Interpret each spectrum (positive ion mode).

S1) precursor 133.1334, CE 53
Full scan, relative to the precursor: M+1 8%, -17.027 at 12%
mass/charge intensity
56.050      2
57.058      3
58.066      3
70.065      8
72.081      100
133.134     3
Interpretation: Composition C6H17N2O+; not identified further. Class: Organonitrogen compounds. It comes off at 864 s.
Annotated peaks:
- 133.134: C6H17N2O+ (precursor)
- 72.081: C4H10N+ (C2H7NO lost)
- 70.065: C4H8N+ (C2H9NO lost)

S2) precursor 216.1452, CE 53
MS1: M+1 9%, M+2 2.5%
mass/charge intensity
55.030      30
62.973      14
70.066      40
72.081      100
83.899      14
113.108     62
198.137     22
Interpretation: Likely formula C8H17N5O2 ([M+H]+, ion C8H18N5O2+). It comes off at 918 s.
Annotated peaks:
- 113.108: C6H13N2+
- 72.081: C4H10N+
- 70.066: C4H8N+
- 55.030: C2H3N2+

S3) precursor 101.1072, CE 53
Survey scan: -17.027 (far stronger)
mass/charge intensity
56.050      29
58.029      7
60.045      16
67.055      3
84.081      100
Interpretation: Likely formula C5H12N2 ([M+H]+, ion C5H13N2+). It comes off at 1016 s.
Annotated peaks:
- 84.081: C5H10N+ (NH3 lost)
- 56.050: C3H6N+ (C2H7N lost)
Ranked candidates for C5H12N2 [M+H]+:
- piperidin-4-amine, NC1CCNCC1 (0.08)
- NCC1CCCN1 (0.06)
- something else (0.86)

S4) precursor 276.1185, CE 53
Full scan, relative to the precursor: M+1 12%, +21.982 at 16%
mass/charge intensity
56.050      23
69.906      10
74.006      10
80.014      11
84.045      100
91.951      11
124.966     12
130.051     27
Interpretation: Composition C10H18N3O6+; not identified further. It comes off at 801 s.
Annotated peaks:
- 130.051: C5H8NO3+
- 84.045: C4H6NO+
- 80.014: C4H2NO+
- 56.050: C3H6N+
Ranked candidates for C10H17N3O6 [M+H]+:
- gamma-Glutamylglutamine, NC(=O)CCC(NC(=O)CCC(N)C(=O)O)C(=O)O (0.14)
- Gln-Glu, NC(=O)CCC(N)C(=O)NC(CCC(=O)O)C(=O)O (0.07)
- something else (0.79)

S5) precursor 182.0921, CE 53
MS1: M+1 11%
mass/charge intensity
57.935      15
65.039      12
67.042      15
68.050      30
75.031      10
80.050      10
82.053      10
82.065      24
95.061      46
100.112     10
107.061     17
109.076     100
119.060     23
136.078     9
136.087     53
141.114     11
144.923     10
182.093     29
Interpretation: Level 3: related to the [M+H]+ ion of histidine, NC(Cc1c[nH]cn1)C(=O)O, with +C2H2 (+26.0157 Da). So [M+H]+ of C8H11N3O2. Likely change: C2H2 more (two carbons and a double bond). Treat the relationship as a lead only. It comes off at 824 s.
Annotated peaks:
- 182.093: C8H12N3O2+ (precursor)
- 136.087: C7H10N3+ (CH2O2 lost)
- 119.060: C7H7N2+ (CH5NO2 lost)
- 109.076: C6H9N2+ (C2H3NO2 lost)
- 107.061: C6H7N2+ (C2H5NO2 lost)
- 95.061: C5H7N2+ (C3H5NO2 lost)
- 82.065: C5H8N+
- 80.050: C5H6N+
- 68.050: C4H6N+

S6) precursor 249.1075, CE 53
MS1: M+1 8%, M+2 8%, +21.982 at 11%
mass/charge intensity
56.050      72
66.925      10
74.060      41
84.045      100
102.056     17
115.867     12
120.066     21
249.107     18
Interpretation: Likely formula C9H16N2O6 ([M+H]+, ion C9H17N2O6+). It comes off at 741 s.
Annotated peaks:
- 249.107: C9H17N2O6+ (precursor)
- 120.066: C4H10NO3+
- 102.056: C4H8NO2+
- 84.045: C4H6NO+
- 74.060: C3H8NO+
- 56.050: C3H6N+
Ranked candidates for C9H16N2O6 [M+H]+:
- gamma-glutamylthreonine, CC(O)C(NC(=O)CCC(N)C(=O)O)C(=O)O (0.10)
- Glu-Thr, CC(O)C(NC(=O)C(N)CCC(=O)O)C(=O)O (0.08)
- something else (0.82)

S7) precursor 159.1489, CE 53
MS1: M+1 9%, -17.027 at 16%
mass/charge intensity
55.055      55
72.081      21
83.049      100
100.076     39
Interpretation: Composition C8H19N2O+; not identified further. It comes off at 1199 s.
Annotated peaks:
- 100.076: C5H10NO+ (C3H9N lost)
- 83.049: C5H7O+ (C3H12N2 lost)
- 72.081: C4H10N+ (C4H9NO lost)
- 55.055: C4H7+
Ranked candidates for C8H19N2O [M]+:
- (5-amino-5-oxopentyl)-trimethylazanium, C[N+](C)(C)CCCCC(N)=O (0.07)
- (5-amino-5-oxopentan-2-yl)-trimethylazanium, CC(CCC(N)=O)[N+](C)(C)C (0.04)
- CC(CC(N)=O)C[N+](C)(C)C (in silico) (0.03)
- something else (0.86)

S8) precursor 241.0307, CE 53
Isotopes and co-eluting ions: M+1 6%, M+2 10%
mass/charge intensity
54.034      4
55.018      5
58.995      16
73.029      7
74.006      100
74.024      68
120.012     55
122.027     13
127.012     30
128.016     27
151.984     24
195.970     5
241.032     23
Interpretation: Level 3: C6H12N2O4S2 | [M+H]+ | Cystine or isomer | C(N)(CSSCC(N)C(=O)O)C(=O)O. Class: Organic acids and derivatives > Carboxylic acids and derivatives. It comes off at 917 s.
Annotated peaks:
- 241.032: C6H13N2O4S2+ (precursor)
- 151.984: C3H6NO2S2+ (C3H7NO2 lost)
- 122.027: C3H8NO2S+
- 120.012: C3H6NO2S+
- 74.024: C2H4NO2+
- 74.006: C2H4NS+
- 73.029: C3H5O2+
- 58.995: C2H3S+

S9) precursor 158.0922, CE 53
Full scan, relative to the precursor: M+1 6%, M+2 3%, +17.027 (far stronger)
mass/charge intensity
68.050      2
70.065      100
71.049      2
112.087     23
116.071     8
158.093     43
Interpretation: Likely formula C6H11N3O2 ([M+H]+, ion C6H12N3O2+). Class: Carboxylic acids and derivatives. It comes off at 986 s.
Annotated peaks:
- 158.093: C6H12N3O2+ (precursor)
- 116.071: C5H10NO2+ (CH2N2 lost)
- 112.087: C5H10N3+ (CH2O2 lost)
- 70.065: C4H8N+ (C2H4N2O2 lost)
Ranked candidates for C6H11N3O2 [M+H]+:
- 2-amino-5-(cyanoamino)pentanoic acid, N#CNCCCC(N)C(=O)O (0.30)
- NC1=NCCCC(C(=O)O)N1 (0.23)
- 2-amino-2-(propyliminomethylimino)acetic acid, CCCN=CN=C(N)C(=O)O (0.04)
- something else (0.43)

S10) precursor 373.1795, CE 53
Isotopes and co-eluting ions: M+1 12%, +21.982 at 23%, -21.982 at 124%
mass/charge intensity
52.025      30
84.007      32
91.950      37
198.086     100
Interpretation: Composition C12H26N6NaO6+; not identified further. Another ion of the same compound would help confirm this. It comes off at 764 s.
Annotated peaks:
- 198.086: C6H13N3NaO3+
- 84.007: CH3NNaO2+

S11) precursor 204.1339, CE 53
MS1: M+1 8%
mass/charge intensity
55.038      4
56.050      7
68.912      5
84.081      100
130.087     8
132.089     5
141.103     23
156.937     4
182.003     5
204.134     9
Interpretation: Likely formula C8H17N3O3 ([M+H]+, ion C8H18N3O3+). Class: Carboxylic acids and derivatives. It comes off at 996 s.
Annotated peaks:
- 204.134: C8H18N3O3+ (precursor)
- 141.103: C7H13N2O+ (CH5NO2 lost)
- 130.087: C6H12NO2+ (C2H6N2O lost)
- 84.081: C5H10N+
- 56.050: C3H6N+
Ranked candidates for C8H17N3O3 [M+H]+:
- GK dipeptide, NCCCCC(NC(=O)CN)C(=O)O (0.30)
- lysylglycine, NCCCCC(N)C(=O)NCC(=O)O (0.10)
- something else (0.60)

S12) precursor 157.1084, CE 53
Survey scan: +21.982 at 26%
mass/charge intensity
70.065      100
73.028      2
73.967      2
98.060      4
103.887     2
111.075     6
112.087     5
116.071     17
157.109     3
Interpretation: Composition C6H13N4O+; not identified further. Class: Carboxylic acids and derivatives. It comes off at 990 s.
Annotated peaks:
- 157.109: C6H13N4O+ (precursor)
- 112.087: C5H10N3+ (CH3NO lost)
- 70.065: C4H8N+ (C2H5N3O lost)
Ranked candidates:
- Arginine, NC(N)=NCCCC(N)C(=O)O as [M+H-H2O]+ (0.30)
- 1-carbamimidoylpyrrolidine-2-carboxamide, N=C(N)N1CCCC1C(N)=O as [M+H]+ (0.08)
- 2-(2-oxopiperidin-3-yl)guanidine, NC(N)=NC1CCCNC1=O as [M+H]+ (0.06)
- 3-amino-2-oxopiperidine-1-carboximidamide, N=C(N)N1CCCC(N)C1=O as [M+H]+ (0.05)
- something else (0.51)

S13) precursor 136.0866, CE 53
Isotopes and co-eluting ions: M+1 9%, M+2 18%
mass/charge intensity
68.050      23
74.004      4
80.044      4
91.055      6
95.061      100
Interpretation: Composition C7H10N3+; not identified further. It comes off at 1183 s.
Annotated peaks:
- 95.061: C5H7N2+ (C2H3N lost)
- 68.050: C4H6N+ (C3H4N2 lost)

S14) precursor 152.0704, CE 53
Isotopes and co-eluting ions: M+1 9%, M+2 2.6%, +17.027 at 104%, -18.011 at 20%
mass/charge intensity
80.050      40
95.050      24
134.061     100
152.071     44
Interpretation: Composition C8H10NO2+; not identified further. It comes off at 787 s.
Annotated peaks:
- 152.071: C8H10NO2+ (precursor)
- 134.061: C8H8NO+ (H2O lost)
- 95.050: C6H7O+ (C2H3NO lost)
- 80.050: C5H6N+ (C3H4O2 lost)
Ranked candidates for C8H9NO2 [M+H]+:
- 4-Aminophenylacetic acid, Nc1ccc(CC(=O)O)cc1 (0.06)
- 2-Amino-3-methylbenzoic acid, Cc1cccc(C(=O)O)c1N (0.04)
- N-Methylanthranilic Acid, CNc1ccccc1C(=O)O (0.03)
- something else (0.87)

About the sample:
Organism or sample type: Rattus norvegicus
Instrument: Thermo Q Exactive Orbitrap
Material: serum
Health: control (group housed)
Time: 3 weeks treatment
Treatment: vehicle (saline)
This injection: group: Control; chromatography: HILIC; SeQuant ZIC-HILIC (150 x 2.1mm,5um)
Study: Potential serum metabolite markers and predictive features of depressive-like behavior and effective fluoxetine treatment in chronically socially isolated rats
